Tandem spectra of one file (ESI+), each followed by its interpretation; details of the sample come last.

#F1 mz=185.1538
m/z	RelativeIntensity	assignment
69.0708	100	C5H9+
149.1329	74	C11H17+
107.0861	68	C8H11+
83.0863	67	C6H11+
109.1017	66	C8H13+
121.1016	60	C9H13+
93.0705	52	C7H9+
167.1070	51
117.9802	49
81.0707	49	C6H9+
123.1174	46	C9H15+
97.0654	42	C6H9O+
139.1121	42	C9H15O+
95.0863	38	C7H11+
Result: Ion C11H21O2+, likely [M+H]+ of C11H20O2; structure open. Eluted at 14.1 min.

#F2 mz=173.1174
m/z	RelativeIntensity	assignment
109.1017	100	C8H13+
67.0551	54	C5H7+
95.0862	12	C7H11+
155.1071	10	C9H15O2+
173.1177	9	C9H17O3+ precursor
81.0707	8	C6H9+
83.0863	7	C6H11+
119.0860	5	C9H11+
85.0654	5	C5H9O+
137.0964	4	C9H13O+
71.0500	4	C4H7O+
Result: Ion C9H17O3+, likely [M+H]+ of C9H16O3; structure open. Eluted at 14.1 min.

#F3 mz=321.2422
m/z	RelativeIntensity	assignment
95.0862	100	C7H11+
165.0914	85	C10H13O2+
165.0551	82	C9H9O3+
137.0965	61	C9H13O+
109.1017	60	C8H13+
155.1070	40	C9H15O2+
123.1173	34	C9H15+
167.0708	31	C9H11O3+
81.0707	30	C6H9+
121.1017	29	C9H13+
93.0705	27	C7H9+
107.0861	26	C8H11+
109.0655	26	C7H9O+
205.0866	25
Result: The ion is C20H33O3+. Eluted at 14.1 min.

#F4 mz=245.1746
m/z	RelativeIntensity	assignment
163.1485	100	C12H19+
81.0706	42	C6H9+
181.1591	39	C12H21O+
83.0863	38	C6H11+
173.1329	37	C13H17+
95.0862	36	C7H11+
121.1016	34	C9H13+
107.0861	32	C8H11+
97.1018	29	C7H13+
245.1742	28	C13H25O4+ precursor
97.0654	22	C6H9O+
185.0965	19
111.0810	18	C7H11O+
125.0965	18	C8H13O+
Result: Level 2: Brassylic acid | C13H24O4 | [M+H]+ | O=C(O)CCCCCCCCCCCC(=O)O In shorthand, FA 13:1;O2. The spectrum does not place double bonds or branches. Eluted at 14.1 min.

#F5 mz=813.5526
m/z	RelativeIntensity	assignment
389.2685	100	C24H37O4+
353.2476	82	C24H33O2+
371.2581	54	C24H35O3+
335.2372	41	C24H31O+
407.2794	15	C24H39O5+
343.2634	11	C23H35O2+
317.2268	7	C24H29+
325.2528	7	C23H33O+
Result: The ion is C48H77O10+. Eluted at 14.1 min.

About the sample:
Organism: Mus musculus
MS platform: Q-Exactive
Study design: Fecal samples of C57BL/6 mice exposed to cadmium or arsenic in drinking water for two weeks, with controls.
Material: feces
Method: nanoLC Q-Exactive positive DDA
Time: 2 weeks exposure
Medium: drinking water
Strain: C57BL/6
Dataset: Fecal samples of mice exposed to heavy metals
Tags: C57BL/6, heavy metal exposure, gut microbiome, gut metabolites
